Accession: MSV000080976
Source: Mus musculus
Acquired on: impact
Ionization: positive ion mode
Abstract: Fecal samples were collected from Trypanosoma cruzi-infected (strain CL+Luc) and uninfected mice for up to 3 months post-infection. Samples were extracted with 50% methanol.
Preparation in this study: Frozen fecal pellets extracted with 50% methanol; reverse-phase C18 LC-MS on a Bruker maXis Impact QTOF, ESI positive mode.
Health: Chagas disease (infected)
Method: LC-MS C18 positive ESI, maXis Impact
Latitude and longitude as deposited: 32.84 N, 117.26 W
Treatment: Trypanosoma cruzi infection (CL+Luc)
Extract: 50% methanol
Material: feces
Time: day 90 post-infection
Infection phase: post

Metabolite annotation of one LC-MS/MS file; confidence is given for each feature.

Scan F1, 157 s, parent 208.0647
very strong [70-100%]:
162.060 [C6H12NO2S+]
strong [30-70%]:
144.049 [C6H10NOS+]
medium [10-30%]:
134.065 [C5H12NOS+], 116.054 [C5H10NS+]
weak [0-10%]:
163.062, 148.044 [C5H10NO2S+], 145.053, 106.070
What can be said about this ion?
Ion formula C7H14NO4S+; adduct and structure open. Likely class: Carboxylic acids and derivatives. Confidence 0.92.

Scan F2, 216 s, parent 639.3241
very strong [70-100%]:
263.142 [C17H17N3+•]
strong [30-70%]:
236.117 [C12H16N2O3+•], 313.180, 295.168 [C15H23N2O4+], 349.201, 331.189 [C15H27N2O6+], 116.076
medium [10-30%]:
323.163 [C16H23N2O5+], 377.193 [C16H29N2O8+], 265.157 [C14H21N2O3+], 293.151 [C15H21N2O4+], 341.174 [C16H25N2O6+], 120.086, 470.230 [C22H34N2O9+•], 279.139 [C19H19O2+], 218.106 [C12H14N2O2+•], 359.185 [C16H27N2O7+], 227.143, 264.145, 297.149, 440.222 [C26H32O6+•], 215.142 [C13H17N3+•], 524.263 [C25H38N3O9+], 187.149 [C14H19+], 251.143 [C16H17N3+•]
weak [0-10%]:
269.153 [C13H21N2O4+], 200.097, 555.280 [C28H43O11+], 585.294 [C30H41N4O8+], 396.195, 314.183, 249.126 [C13H17N2O3+], 488.240, 199.150 [C15H19+], 237.119, 350.202
Identity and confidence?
C30H47N4O11+; most likely C30H46N4O11 as [M+H]+. No structure assigned. Likely class: Carboxylic acids and derivatives. Confidence 0.91.
Possible structures for C30H46N4O11 [M+H]+ (probability): 18% CC(C)CC(NC(=O)C(NCC(=O)C(O)C(O)C(O)CO)C(C)O)C(=O)NC(Cc1ccccc1)C(=O)N1CCCC1C(=O)O (in silico); 82% something else

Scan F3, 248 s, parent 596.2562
very strong [70-100%]:
462.269
strong [30-70%]:
337.255 [C24H33O+], 463.273
medium [10-30%]:
126.027, 319.246 [C24H31+], 227.147 [C13H23OS+], 338.258, 208.067
weak [0-10%]:
480.279, 464.271, 478.265, 209.137 [C13H21S+], 199.153 [C12H23S+], 213.167, 335.240 [C24H31O+], 227.183 [C14H27S+], 460.254, 159.122, 320.249, 352.161, 241.198, 211.152, 229.162, 228.151, 481.281, 185.137, 295.246
What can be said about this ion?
Ion formula C26H46NO10S2+; adduct and structure open. Likely class: Steroids and steroid derivatives. Confidence 0.97.

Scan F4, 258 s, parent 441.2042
very strong [70-100%]:
177.059 [C13H7N+•]
strong [30-70%]:
145.033
medium [10-30%]:
178.062
weak [0-10%]:
265.158 [C14H21N2O3+ (piece *NCCCCNC(=O)C=Cc1ccc(O)c(OC)c1)], 117.038, 149.064, 146.036, 248.133, 439.176
What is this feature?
Neutral formula C24H28N2O6 ([M+H]+); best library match Diferuloyl putrescine, SMILES COc1cc(C=CC(=O)NCCCCNC(=O)C=Cc2ccc(O)c(OC)c2)ccc1O. Stereochemistry is not determined.

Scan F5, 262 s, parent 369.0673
very strong [70-100%]:
369.067 [C15H7F2N8O2+ precursor]
medium [10-30%]:
223.033, 351.057, 327.060, 205.022, 241.042
weak [0-10%]:
367.214, 309.045, 315.056, 343.089, 297.045, 352.059, 323.063, 301.076, 239.026, 333.070, 341.071, 221.015, 333.048, 328.059, 145.104, 314.054, 179.007, 325.077 [C14H7F2N8+], 157.106, 345.068, 121.103, 135.087, 107.093, 197.017, 109.109, 224.034, 361.094, 139.053, 175.118, 296.039
What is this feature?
Formula only (level 4): C15H6F2N8O2, [M+H]+.

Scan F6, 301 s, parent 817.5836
very strong [70-100%]:
355.266 [C24H35O2+]
strong [30-70%]:
373.277 [C24H37O3+]
medium [10-30%]:
356.270, 374.280, 337.256 [C24H33O+]
weak [0-10%]:
159.122, 391.287, 357.273, 338.259, 161.137, 313.219, 343.266, 319.245, 375.283
Identity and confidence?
Best ion formula, uncertain: C48H81O10+. Confidence 0.72.
Possible structures for C24H40O5 [2M+H]+ (probability): 30% cholic acid, CC(CCC(=O)O)C1CCC2C3C(O)CC4CC(O)CCC4(C)C3CC(O)C12C; 70% something else

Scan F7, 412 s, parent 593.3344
very strong [70-100%]:
301.158 [C17H21N2O3+]
strong [30-70%]:
180.106
medium [10-30%]:
302.161
weak [0-10%]:
181.109, 303.171, 466.235
What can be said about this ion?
Ion formula C33H45N4O6+; adduct and structure open. Likely class: Tetrapyrroles and derivatives. Confidence 1.00.
